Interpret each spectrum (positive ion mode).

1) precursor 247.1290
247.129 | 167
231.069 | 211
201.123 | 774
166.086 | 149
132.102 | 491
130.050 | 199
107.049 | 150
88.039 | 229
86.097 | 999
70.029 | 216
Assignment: C10H19N2O5+; most likely C10H18N2O5 as [M+H]+. No structure assigned. Elutes at 0.9 min.
Candidates for C10H18N2O5 [M+H]+, with the chance of each: beta-Aspartylleucine, CC(C)CC(NC(=O)CC(N)C(=O)O)C(=O)O, p=0.43 | Asp-Ile, CCC(C)C(NC(=O)C(N)CC(=O)O)C(=O)O, p=0.03 | something else, p=0.54

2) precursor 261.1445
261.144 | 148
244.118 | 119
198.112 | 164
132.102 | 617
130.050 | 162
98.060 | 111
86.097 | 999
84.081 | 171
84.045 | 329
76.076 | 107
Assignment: C11H20N2O5, [M+H]+: gamma-Glutamylleucine or an isomer (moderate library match). CC(C)CC(NC(=O)CCC(N)C(=O)O)C(=O)O. Elutes at 0.9 min.

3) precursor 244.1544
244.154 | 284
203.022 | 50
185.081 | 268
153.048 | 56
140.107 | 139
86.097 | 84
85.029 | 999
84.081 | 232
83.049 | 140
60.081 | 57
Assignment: acylcarnitine; CAR 5:1; C12H21NO4; [M+H]+. Elutes at 1.0 min.

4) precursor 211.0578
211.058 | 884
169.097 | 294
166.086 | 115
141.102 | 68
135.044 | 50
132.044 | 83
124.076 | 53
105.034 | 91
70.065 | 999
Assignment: No annotation. Elutes at 1.0 min.

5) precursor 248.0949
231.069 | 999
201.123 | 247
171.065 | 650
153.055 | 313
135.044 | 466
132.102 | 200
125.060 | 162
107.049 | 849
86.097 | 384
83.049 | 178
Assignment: Composition C10H18NO4S+; not identified further. Elutes at 1.0 min.

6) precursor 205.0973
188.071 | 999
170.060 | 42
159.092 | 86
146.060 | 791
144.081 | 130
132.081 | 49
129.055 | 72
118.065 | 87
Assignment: Tryptophan, C11H12N2O2, [M+H]+, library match (level 2). SMILES NC(Cc1c[nH]c2ccccc12)C(=O)O Alternative with the same formula: O=C(O)CNCc1c[nH]c2ccccc12. Compound class: Indoles and derivatives. Elutes at 1.1 min.

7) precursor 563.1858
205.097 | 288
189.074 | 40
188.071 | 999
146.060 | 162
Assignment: No annotation. Elutes at 1.2 min.

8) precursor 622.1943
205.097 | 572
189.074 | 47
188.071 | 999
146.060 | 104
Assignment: No annotation. Elutes at 1.2 min.

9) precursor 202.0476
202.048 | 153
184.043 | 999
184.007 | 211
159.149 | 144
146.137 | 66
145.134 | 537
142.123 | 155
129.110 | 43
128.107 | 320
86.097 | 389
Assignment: No annotation. Elutes at 1.2 min.

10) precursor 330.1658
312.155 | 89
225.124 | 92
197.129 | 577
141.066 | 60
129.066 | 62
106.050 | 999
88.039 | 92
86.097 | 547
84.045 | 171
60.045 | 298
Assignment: Composition C14H24N3O6+; not identified further. Class: Carboxylic acids and derivatives. Elutes at 1.3 min.
Candidates, with the chance of each: Glu-Leu-Ser, CC(C)CC(NC(=O)C(N)CCC(=O)O)C(=O)NC(CO)C(=O)O as [M+H-H2O]+, p=0.12 | CC(C)CC(NC(=O)C1CCC(=O)N1)C(=O)NC(CO)C(=O)O as [M+H]+ (in silico), p=0.07 | Glu-Ile-Ser, CCC(C)C(NC(=O)C(N)CCC(=O)O)C(=O)NC(CO)C(=O)O as [M+H-H2O]+, p=0.04 | something else, p=0.77

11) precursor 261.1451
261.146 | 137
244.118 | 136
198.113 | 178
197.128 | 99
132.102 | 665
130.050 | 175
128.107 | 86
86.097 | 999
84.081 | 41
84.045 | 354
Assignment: gamma-Glutamylleucine, C11H20N2O5, [M+H]+, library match (level 2). SMILES OC(=O)C(N)CCC(=O)NC(CC(C)C)C(=O)O Stereochemistry is not determined. Elutes at 1.3 min.

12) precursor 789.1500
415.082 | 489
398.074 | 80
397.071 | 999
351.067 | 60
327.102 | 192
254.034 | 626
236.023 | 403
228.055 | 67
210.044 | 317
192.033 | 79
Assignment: Not annotated. Elutes at 1.3 min.

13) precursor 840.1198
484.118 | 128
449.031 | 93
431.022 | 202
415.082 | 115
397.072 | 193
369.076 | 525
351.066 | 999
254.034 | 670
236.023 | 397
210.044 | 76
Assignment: No confident match or formula. Elutes at 1.3 min.

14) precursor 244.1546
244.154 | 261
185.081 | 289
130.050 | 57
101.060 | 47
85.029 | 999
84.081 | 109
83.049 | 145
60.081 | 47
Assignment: Composition C12H22NO4+; not identified further. Class: Fatty Acyls. Elutes at 1.3 min.

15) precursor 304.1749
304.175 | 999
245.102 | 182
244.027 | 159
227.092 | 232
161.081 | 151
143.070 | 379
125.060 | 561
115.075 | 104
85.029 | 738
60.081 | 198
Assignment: [M+H]+ of CAR 7:1;O2, C14H25NO6 (rule-based lipid annotation). Elutes at 1.4 min.

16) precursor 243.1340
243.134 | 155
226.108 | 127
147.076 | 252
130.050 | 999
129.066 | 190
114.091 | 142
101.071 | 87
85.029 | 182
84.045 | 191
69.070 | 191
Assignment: C11H19N2O4+; most likely C11H18N2O4 as [M+H]+. No structure assigned. Class: Carboxylic acids and derivatives. Elutes at 1.4 min.

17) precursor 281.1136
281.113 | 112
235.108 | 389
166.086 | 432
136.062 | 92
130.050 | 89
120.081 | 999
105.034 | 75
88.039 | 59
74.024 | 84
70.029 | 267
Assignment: Level 3: C13H16N2O5 | [M+H]+ | Asp-Phe or isomer | N(C(=O)C(N)CC(=O)O)C(Cc1ccccc1)C(=O)O. Elutes at 1.5 min.

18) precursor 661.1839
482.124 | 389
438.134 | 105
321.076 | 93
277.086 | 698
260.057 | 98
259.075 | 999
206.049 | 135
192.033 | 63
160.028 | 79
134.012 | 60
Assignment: No confident match or formula. Elutes at 1.5 min.

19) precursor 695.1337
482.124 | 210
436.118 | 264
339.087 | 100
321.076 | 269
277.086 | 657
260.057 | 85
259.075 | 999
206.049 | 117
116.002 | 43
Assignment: Unknown. Elutes at 1.5 min.

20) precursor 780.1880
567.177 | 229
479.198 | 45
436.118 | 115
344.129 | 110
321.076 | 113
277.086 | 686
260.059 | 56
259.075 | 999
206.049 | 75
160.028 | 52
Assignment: Not annotated. Elutes at 1.5 min.

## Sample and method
Species: Homo sapiens
Mass spectrometer: Q Exactive
Material: urine
Method: C18 positive ESI, Q Exactive
Extract: methanol
Clinical group: healthy
Project: Amerindians UrbanizationGradient
Tags: feces, urine, skin, urban
